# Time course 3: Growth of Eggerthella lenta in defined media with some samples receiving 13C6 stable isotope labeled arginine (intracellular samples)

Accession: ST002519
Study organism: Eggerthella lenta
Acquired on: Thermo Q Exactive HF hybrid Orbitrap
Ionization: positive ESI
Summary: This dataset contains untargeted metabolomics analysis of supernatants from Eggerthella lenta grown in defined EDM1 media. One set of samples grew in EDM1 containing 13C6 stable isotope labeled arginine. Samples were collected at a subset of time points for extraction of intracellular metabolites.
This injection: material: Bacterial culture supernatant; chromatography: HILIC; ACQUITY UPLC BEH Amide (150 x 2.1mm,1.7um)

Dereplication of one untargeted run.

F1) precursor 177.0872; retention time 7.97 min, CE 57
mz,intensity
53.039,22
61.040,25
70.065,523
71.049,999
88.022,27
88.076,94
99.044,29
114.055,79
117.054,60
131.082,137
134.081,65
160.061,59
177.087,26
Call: Ion C6H13N2O4+, likely [M+H]+ of C6H12N2O4; structure open.
Structure candidates for C6H12N2O4 [M+H]+, most likely first: NC(=O)OCCCC(N)C(=O)O (in silico): 0.14; 5-(carbamoylamino)-2-hydroxypentanoic acid, NC(=O)NCCCC(O)C(=O)O (in silico): 0.09; none of these: 0.77

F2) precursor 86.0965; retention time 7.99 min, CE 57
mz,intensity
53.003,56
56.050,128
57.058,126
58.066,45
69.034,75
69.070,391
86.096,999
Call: Main product ions: 69.070 C5H9+, 58.066 C3H8N+, 56.050 C3H6N+. Ion formula C5H12N+; adduct and structure open.

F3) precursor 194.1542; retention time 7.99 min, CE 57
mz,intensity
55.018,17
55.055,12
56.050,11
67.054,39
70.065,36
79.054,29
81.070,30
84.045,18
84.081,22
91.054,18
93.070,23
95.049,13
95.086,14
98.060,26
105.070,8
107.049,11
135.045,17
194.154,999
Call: Main product ions: 81.070 C6H9+, 70.065 C4H8N+, 67.054 C5H7+. Ion C12H20NO+, likely [M+H]+ of C12H19NO; structure open.
Structure candidates for C12H19NO [M+H]+, most likely first: 1-azatricyclo[7.3.1.05,13]tridecan-2-one, O=C1CCC2CCCC3CCCN1C32: 0.15; 4-methyl-9-azatricyclo[7.3.0.03,5]dodecan-8-one, CC1C2CCC(=O)N3CCCC3CC12: 0.06; C=CCC1CCCC(=O)N2CCCC12: 0.05; none of these: 0.74

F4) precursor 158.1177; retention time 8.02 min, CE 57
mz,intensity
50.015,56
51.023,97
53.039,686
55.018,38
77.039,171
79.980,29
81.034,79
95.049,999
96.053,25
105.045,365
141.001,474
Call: Peaks explained: 95.049 C6H7O+, 77.039 C6H5+, 53.039 C4H5+, 51.023 C4H3+. Ion formula C8H16NO2+; adduct and structure open.

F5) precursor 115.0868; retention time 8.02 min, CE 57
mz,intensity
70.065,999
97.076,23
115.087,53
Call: Ion formula C5H11N2O+; adduct and structure open. Likely class: Carboxylic acids and derivatives.
Structure candidates, most likely first: 3-aminopiperidin-2-one, NC1CCCNC1=O as [M+H]+: 0.34; Ornithine, NCCCC(N)C(=O)O as [M+H-H2O]+: 0.28; prolinamide, NC(=O)C1CCCN1 as [M+H]+: 0.07; none of these: 0.31

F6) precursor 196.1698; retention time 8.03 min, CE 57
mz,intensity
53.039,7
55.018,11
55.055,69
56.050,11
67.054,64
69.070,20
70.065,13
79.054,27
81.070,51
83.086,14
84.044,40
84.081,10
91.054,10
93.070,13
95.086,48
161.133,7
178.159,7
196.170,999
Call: Ion C12H22NO+, likely [M+H]+ of C12H21NO; structure open.
Structure candidates for C12H21NO [M+H]+, most likely first: 5-[(E)-oct-1-enyl]pyrrolidin-2-one, CCCCCCC=CC1CCC(=O)N1: 0.16; none of these: 0.84

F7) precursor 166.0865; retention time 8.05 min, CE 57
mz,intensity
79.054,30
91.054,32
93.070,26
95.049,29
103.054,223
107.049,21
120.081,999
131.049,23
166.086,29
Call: [M+H]+ of Phenylalanine (C9H11NO2); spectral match. NC(Cc1ccccc1)C(=O)O. Class: Organic acids and derivatives / Carboxylic acids and derivatives.

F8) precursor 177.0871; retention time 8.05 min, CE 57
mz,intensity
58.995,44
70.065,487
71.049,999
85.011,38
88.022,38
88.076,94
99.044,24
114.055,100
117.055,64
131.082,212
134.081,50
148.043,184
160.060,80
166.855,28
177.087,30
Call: Ion C6H13N2O4+, likely [M+H]+ of C6H12N2O4; structure open.
Structure candidates for C6H12N2O4 [M+H]+, most likely first: NC(=O)OCCCC(N)C(=O)O (in silico): 0.14; 5-(carbamoylamino)-2-hydroxypentanoic acid, NC(=O)NCCCC(O)C(=O)O (in silico): 0.09; none of these: 0.77

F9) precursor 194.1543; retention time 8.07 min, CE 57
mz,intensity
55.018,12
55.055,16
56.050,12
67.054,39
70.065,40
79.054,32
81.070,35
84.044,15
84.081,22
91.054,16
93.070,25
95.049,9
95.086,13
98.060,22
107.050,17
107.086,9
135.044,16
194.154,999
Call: Assigned ions: 81.070 C6H9+, 79.054 C6H7+, 70.065 C4H8N+, 67.054 C5H7+. Ion C12H20NO+, likely [M+H]+ of C12H19NO; structure open.
Structure candidates for C12H19NO [M+H]+, most likely first: 1-azatricyclo[7.3.1.05,13]tridecan-2-one, O=C1CCC2CCCC3CCCN1C32: 0.15; 4-methyl-9-azatricyclo[7.3.0.03,5]dodecan-8-one, CC1C2CCC(=O)N3CCCC3CC12: 0.06; C=CCC1CCCC(=O)N2CCCC12: 0.05; none of these: 0.74

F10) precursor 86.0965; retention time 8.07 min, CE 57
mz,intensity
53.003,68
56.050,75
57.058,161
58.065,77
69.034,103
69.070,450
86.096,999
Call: Assigned ions: 69.070 C5H9+, 58.065 C3H8N+, 56.050 C3H6N+. Ion formula C5H12N+; adduct and structure open.

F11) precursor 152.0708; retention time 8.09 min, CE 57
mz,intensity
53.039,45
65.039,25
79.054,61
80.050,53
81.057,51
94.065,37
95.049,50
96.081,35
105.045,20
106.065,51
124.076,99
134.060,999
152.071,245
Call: Peaks explained: 134.060 C8H8NO+, 124.076 C7H10NO+, 79.054 C6H7+. Ion formula C8H10NO2+; adduct and structure open.

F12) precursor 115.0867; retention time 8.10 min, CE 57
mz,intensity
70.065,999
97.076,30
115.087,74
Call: Ion formula C5H11N2O+; adduct and structure open. Likely class: Carboxylic acids and derivatives.
Structure candidates, most likely first: 3-aminopiperidin-2-one, NC1CCCNC1=O as [M+H]+: 0.34; Ornithine, NCCCC(N)C(=O)O as [M+H-H2O]+: 0.28; prolinamide, NC(=O)C1CCCN1 as [M+H]+: 0.07; none of these: 0.31

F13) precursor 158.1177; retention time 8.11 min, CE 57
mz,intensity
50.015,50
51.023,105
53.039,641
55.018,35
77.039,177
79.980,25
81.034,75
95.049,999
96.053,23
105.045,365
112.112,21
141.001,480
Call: Ion formula C8H16NO2+; adduct and structure open.

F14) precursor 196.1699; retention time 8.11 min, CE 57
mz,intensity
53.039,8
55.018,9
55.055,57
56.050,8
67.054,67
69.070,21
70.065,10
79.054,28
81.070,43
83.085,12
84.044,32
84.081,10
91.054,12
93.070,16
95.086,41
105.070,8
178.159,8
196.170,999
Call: Ion formula C12H22NO+; adduct and structure open.

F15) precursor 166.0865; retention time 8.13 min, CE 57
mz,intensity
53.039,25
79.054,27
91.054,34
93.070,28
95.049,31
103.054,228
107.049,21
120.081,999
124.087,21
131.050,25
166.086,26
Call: Losses: CH2O2 (formic acid (or H2O + CO)) to 120.081, C2H5NO2 (glycine) to 91.054. Characteristic ions: 120.081 phenylalanine immonium, 91.054 benzyl/tropylium. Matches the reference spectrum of Phenylalanine. Formula C9H11NO2, ion [M+H]+, structure NC(Cc1ccccc1)C(=O)O. Class: Organic acids and derivatives / Carboxylic acids and derivatives.

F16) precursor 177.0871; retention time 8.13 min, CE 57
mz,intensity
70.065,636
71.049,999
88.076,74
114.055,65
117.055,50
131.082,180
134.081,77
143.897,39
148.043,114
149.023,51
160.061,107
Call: Main product ions: 160.061 C6H10NO4+, 131.082 C5H11N2O2+, 71.049 C4H7O+, 70.065 C4H8N+. Ion C6H13N2O4+, likely [M+H]+ of C6H12N2O4; structure open.
Structure candidates for C6H12N2O4 [M+H]+, most likely first: NC(=O)OCCCC(N)C(=O)O (in silico): 0.14; 5-(carbamoylamino)-2-hydroxypentanoic acid, NC(=O)NCCCC(O)C(=O)O (in silico): 0.09; none of these: 0.77

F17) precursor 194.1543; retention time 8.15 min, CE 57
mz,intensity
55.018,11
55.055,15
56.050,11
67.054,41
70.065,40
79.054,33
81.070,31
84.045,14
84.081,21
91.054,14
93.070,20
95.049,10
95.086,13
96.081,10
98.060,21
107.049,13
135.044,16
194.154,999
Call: Ion C12H20NO+, likely [M+H]+ of C12H19NO; structure open.
Structure candidates for C12H19NO [M+H]+, most likely first: 1-azatricyclo[7.3.1.05,13]tridecan-2-one, O=C1CCC2CCCC3CCCN1C32: 0.15; 4-methyl-9-azatricyclo[7.3.0.03,5]dodecan-8-one, CC1C2CCC(=O)N3CCCC3CC12: 0.06; C=CCC1CCCC(=O)N2CCCC12: 0.05; none of these: 0.74

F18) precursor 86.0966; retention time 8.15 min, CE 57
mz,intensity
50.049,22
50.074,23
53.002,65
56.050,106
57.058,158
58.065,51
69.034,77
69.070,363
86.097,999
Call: Ion formula C5H12N+; adduct and structure open. May be an in-source fragment.

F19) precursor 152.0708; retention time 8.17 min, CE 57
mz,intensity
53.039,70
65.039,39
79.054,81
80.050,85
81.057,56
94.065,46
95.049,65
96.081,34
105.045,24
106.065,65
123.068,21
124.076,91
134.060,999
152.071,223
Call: Main product ions: 134.060 C8H8NO+, 124.076 C7H10NO+, 80.050 C5H6N+. Ion formula C8H10NO2+; adduct and structure open.

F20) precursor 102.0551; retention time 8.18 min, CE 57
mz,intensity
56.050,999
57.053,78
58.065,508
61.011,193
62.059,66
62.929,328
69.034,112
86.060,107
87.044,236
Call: Ion formula C4H8NO2+; adduct and structure open.

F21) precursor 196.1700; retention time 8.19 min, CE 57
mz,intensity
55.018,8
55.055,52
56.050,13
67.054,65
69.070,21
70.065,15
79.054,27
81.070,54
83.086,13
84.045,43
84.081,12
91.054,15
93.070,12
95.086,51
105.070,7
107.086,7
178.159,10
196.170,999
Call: Peaks explained: 95.086 C7H11+, 84.045 C4H6NO+, 81.070 C6H9+, 79.054 C6H7+, 67.054 C5H7+, 55.055 C4H7+. Ion C12H22NO+, likely [M+H]+ of C12H21NO; structure open.
Structure candidates for C12H21NO [M+H]+, most likely first: 5-[(E)-oct-1-enyl]pyrrolidin-2-one, CCCCCCC=CC1CCC(=O)N1: 0.16; none of these: 0.84

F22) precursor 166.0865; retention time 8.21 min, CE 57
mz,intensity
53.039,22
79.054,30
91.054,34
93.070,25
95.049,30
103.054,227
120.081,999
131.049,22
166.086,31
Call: [M+H]+ of Phenylalanine (C9H11NO2); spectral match. NC(Cc1ccccc1)C(=O)O. Compound class: Carboxylic acids and derivatives.

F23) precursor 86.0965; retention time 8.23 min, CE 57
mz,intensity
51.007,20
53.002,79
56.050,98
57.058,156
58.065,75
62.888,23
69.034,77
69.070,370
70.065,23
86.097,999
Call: Peaks explained: 70.065 C4H8N+, 69.070 C5H9+, 58.065 C3H8N+, 56.050 C3H6N+. Ion formula C5H12N+; adduct and structure open.

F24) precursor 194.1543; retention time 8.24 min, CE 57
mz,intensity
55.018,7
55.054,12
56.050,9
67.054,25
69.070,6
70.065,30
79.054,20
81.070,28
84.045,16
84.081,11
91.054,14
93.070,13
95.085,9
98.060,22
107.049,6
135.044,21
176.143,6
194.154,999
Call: Fragments: 98.060 C5H8NO+, 84.045 C4H6NO+, 81.070 C6H9+, 79.054 C6H7+, 70.065 C4H8N+, 67.054 C5H7+. Ion C12H20NO+, likely [M+H]+ of C12H19NO; structure open.
Structure candidates for C12H19NO [M+H]+, most likely first: 1-azatricyclo[7.3.1.05,13]tridecan-2-one, O=C1CCC2CCCC3CCCN1C32: 0.15; 4-methyl-9-azatricyclo[7.3.0.03,5]dodecan-8-one, CC1C2CCC(=O)N3CCCC3CC12: 0.06; C=CCC1CCCC(=O)N2CCCC12: 0.05; none of these: 0.74

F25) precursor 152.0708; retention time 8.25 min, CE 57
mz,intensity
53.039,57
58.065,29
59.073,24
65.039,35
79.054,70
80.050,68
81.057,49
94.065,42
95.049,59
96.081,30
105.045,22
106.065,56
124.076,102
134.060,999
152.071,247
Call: Ion formula C8H10NO2+; adduct and structure open.

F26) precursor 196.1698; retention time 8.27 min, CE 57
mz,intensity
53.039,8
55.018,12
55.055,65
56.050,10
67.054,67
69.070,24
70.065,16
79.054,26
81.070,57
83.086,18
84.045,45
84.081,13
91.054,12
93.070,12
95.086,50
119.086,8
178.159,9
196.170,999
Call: Peaks explained: 81.070 C6H9+, 67.054 C5H7+, 55.055 C4H7+. Ion C12H22NO+, likely [M+H]+ of C12H21NO; structure open.
Structure candidates for C12H21NO [M+H]+, most likely first: 5-[(E)-oct-1-enyl]pyrrolidin-2-one, CCCCCCC=CC1CCC(=O)N1: 0.16; none of these: 0.84

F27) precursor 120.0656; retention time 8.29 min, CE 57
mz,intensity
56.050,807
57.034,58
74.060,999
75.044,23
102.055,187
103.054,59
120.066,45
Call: Peaks explained: 102.055 C4H8NO2+, 74.060 C3H8NO+, 56.050 C3H6N+. Ion C4H10NO3+, likely [M+H]+ of C4H9NO3; structure open. Likely class: Carboxylic acids and derivatives.
Structure candidates for C4H9NO3 [M+H]+, most likely first: threonine, CC(O)C(N)C(=O)O: 0.16; none of these: 0.84

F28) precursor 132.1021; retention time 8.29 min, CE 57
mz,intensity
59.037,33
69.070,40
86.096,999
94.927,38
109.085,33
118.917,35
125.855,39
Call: Ion C6H14NO2+, likely [M+H]+ of C6H13NO2; structure open. Likely class: Carboxylic acids and derivatives.
Structure candidates for C6H13NO2 [M+H]+, most likely first: Norleucine, CCCCC(N)C(=O)O: 0.30; Leucine, CC(C)CC(N)C(=O)O: 0.12; Isoleucine, CCC(C)C(N)C(=O)O: 0.03; none of these: 0.55

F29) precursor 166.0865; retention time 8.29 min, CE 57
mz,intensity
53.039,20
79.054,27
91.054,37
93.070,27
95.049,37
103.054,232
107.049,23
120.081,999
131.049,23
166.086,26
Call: Putatively Phenylalanine (C9H11NO2, [M+H]+): NC(Cc1ccccc1)C(=O)O. Compound class: Organic acids and derivatives / Carboxylic acids and derivatives.
